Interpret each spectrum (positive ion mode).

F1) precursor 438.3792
57.070 29 C4H9+
63.996 3
69.070 4
71.086 38 C5H11+
85.101 19 C6H13+
85.938 3
89.060 100
133.086 62
151.097 6 C6H15O4+
177.113 6
187.910 3
239.149 53 C10H23O6+
256.980 4
261.074 4
421.354 12 C23H49O6+ loss of NH3
ID: Ion C23H52NO6+, likely [M+NH4]+ of C23H48O6; structure open. Class: Organooxygen compounds. It comes off at 2.7 min.
Chance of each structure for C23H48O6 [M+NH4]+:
- 0.30 2-[2-[2-[2-(2-tridecoxyethoxy)ethoxy]ethoxy]ethoxy]ethanol, CCCCCCCCCCCCCOCCOCCOCCOCCOCCO
- 0.70 not listed

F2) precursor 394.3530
57.070 17 C4H9+
71.086 28 C5H11+
85.101 15 C6H13+
89.060 100
107.071 5 C4H11O3+
133.086 43
138.968 4
151.097 6 C6H15O4+
177.112 9
195.123 86 C8H19O5+
209.206 3
294.012 4
377.326 9 C21H45O5+ loss of NH3
ID: Ion C21H48NO5+, likely [M+NH4]+ of C21H44O5; structure open. Class: Organooxygen compounds. It comes off at 2.7 min.
Chance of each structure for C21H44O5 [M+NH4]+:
- 0.30 2-[2-[2-(2-tridecoxyethoxy)ethoxy]ethoxy]ethanol, CCCCCCCCCCCCCOCCOCCOCCOCCO
- 0.05 2-[2-[2-[2-(11-methyldodecoxy)ethoxy]ethoxy]ethoxy]ethanol, CC(C)CCCCCCCCCCOCCOCCOCCOCCO
- 0.65 not listed

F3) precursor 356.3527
55.055 6 C4H7+
57.070 32 C4H9+
69.070 29 C5H9+
71.086 24 C5H11+
81.070 23 C6H9+
83.086 40 C6H11+
85.101 8 C6H13+
93.070 6 C7H9+
95.086 32 C7H11+
97.065 19 C6H9O+
97.101 43 C7H13+
100.076 9 C5H10NO+
107.085 8 C8H11+
109.101 24 C8H13+
111.081 6 C7H11O+
111.117 27 C8H15+
114.091 6 C6H12NO+
121.101 10 C9H13+
123.117 7 C9H15+
125.096 11 C8H13O+
128.107 7 C7H14NO+
135.117 11 C10H15+
149.133 22 C11H17+
163.149 6 C12H19+
303.304 36 C22H39+ loss of 2 H2O + NH3
321.315 25 C22H41O+ loss of H2O + NH3
338.342 100 C22H44NO+ loss of H2O
339.345 6
ID: Composition C22H46NO2+; not identified further. It comes off at 2.7 min.

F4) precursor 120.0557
50.074 2
80.891 2
93.045 4 C5H5N2+ loss of HCN
120.056 100 C6H6N3+ precursor
ID: Ion C6H6N3+, likely [M+H]+ of C6H5N3; structure open. It comes off at 2.8 min.
Chance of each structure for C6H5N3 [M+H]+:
- 0.30 1H-imidazo[4,5-b]pyridine, c1cnc2nc[nH]c2c1
- 0.18 Pyrazolopyrimidine, c1cnc2ccnn2c1
- 0.05 imidazo[1,2-a]pyrazine, c1cn2ccnc2cn1
- 0.47 not listed

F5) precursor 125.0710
83.060 4 C4H7N2+ loss of C2H2O
84.045 29 C4H6NO+ loss of C2H3N
107.060 3 C6H7N2+ loss of H2O
125.071 100 C6H9N2O+ precursor
ID: Composition C6H9N2O+; not identified further. It comes off at 2.9 min.

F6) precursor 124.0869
75.985 1
83.060 6 C4H7N2+ loss of C2H3N
84.044 3
107.060 3 C6H7N2+ loss of NH3
124.087 100 C6H10N3+ precursor
ID: Composition C6H10N3+; not identified further. Class: Diazines. It comes off at 3.1 min.

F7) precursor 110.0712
69.045 8 C3H5N2+ loss of C2H3N
83.061 2 C4H7N2+ loss of HCN
88.004 3
93.045 2 C5H5N2+ loss of NH3
97.010 2
99.868 2
110.071 100 C5H8N3+ precursor
ID: Composition C5H8N3+; not identified further. It comes off at 3.4 min.

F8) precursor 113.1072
58.066 6 C3H8N+ loss of C3H5N
58.903 3
69.045 21 C3H5N2+ loss of C3H8
70.065 77 C4H8N+ loss of C2H5N
72.081 5 C4H10N+ loss of C2H3N
83.061 24 C4H7N2+ loss of C2H6
94.065 3
96.081 100 C6H10N+ loss of NH3
113.107 45 C6H13N2+ precursor
ID: Ion C6H13N2+, likely [M+H]+ of C6H12N2; structure open. It comes off at 5.3 min.
Chance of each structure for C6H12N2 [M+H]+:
- 0.06 2,4,5-trimethyl-2,3-dihydro-1H-imidazole, CC1=C(C)NC(C)N1
- 0.06 5,6-dimethyl-1,2,3,6-tetrahydropyrazine, CC1=NCCNC1C
- 0.88 not listed

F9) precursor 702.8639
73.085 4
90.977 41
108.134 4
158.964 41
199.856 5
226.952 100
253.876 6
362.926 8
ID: Unknown. It comes off at 5.5 min.

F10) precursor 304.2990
57.070 3 C4H9+
80.050 20 C5H6N+
129.988 2
199.776 2
293.338 2
297.792 1
299.042 2
304.299 100 C21H38N+ precursor
ID: Composition C21H38N+; not identified further. Class: Pyridines and derivatives. It comes off at 5.7 min.

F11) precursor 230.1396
60.018 2
135.112 2
147.824 3
148.087 48 C8H10N3+ loss of C4H6N2
149.072 3
161.155 3
189.113 5 C10H13N4+ loss of C2H3N
230.140 100 C12H16N5+ precursor
ID: Ion C12H16N5+, likely [M+H]+ of C12H15N5; structure open. It comes off at 5.8 min.
Chance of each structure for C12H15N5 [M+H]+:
- 0.32 Cc1cc(Nc2cc(C)nc(C)n2)nc(C)n1
- 0.68 not listed

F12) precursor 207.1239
83.060 23 C4H7N2+
124.087 30 C6H10N3+ loss of C4H5NO
148.087 18 C8H10N3+ loss of C2H5NO
165.113 100 C8H13N4+ loss of C2H2O
166.098 20 C8H12N3O+ loss of C2H3N
167.081 4
190.098 12 C10H12N3O+ loss of NH3
207.124 19 C10H15N4O+ precursor
ID: Composition C10H15N4O+; not identified further. It comes off at 5.8 min.

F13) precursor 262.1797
57.070 7 C4H9+
58.066 28 C3H8N+
161.096 1
189.091 6 C12H13O2+ loss of C4H11N
205.123 1 C13H17O2+ loss of C3H7N
217.159 1 C15H21O+ loss of CH3NO
220.170 2 C14H22NO+ loss of C2H2O
245.154 3 C16H21O2+ loss of NH3
262.180 100 C16H24NO2+ precursor
ID: Composition C16H24NO2+; not identified further. It comes off at 5.8 min.

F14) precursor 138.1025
56.050 1 C3H6N+ loss of C4H6N2
57.045 1 C2H5N2+ loss of C5H7N
70.065 1 C4H8N+ loss of C3H4N2
80.049 1 C5H6N+ loss of C2H6N2
94.065 1 C6H8N+ loss of CH4N2
96.081 3 C6H10N+ loss of CH2N2
97.076 9 C5H9N2+ loss of C2H3N
98.071 1 C4H8N3+ loss of C3H4
98.096 2 C6H12N+ loss of CN2
111.091 1 C6H11N2+ loss of HCN
121.039 3
121.051 1
121.076 3 C7H9N2+ loss of NH3
122.071 1 C6H8N3+ loss of CH4
138.102 100 C7H12N3+ precursor
ID: Composition C7H12N3+; not identified further. It comes off at 5.8 min.

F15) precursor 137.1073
91.054 1 C7H7+ loss of CH6N2
95.060 2 C5H7N2+ loss of C3H6
96.045 1
96.056 1
96.081 1 C6H10N+ loss of C2H3N
97.076 2 C5H9N2+ loss of C3H4
107.049 1
109.076 5 C6H9N2+ loss of C2H4
110.097 1 C7H12N+ loss of HCN
120.056 2
121.051 4
137.107 100 C8H13N2+ precursor
ID: Composition C8H13N2+; not identified further. It comes off at 5.9 min.
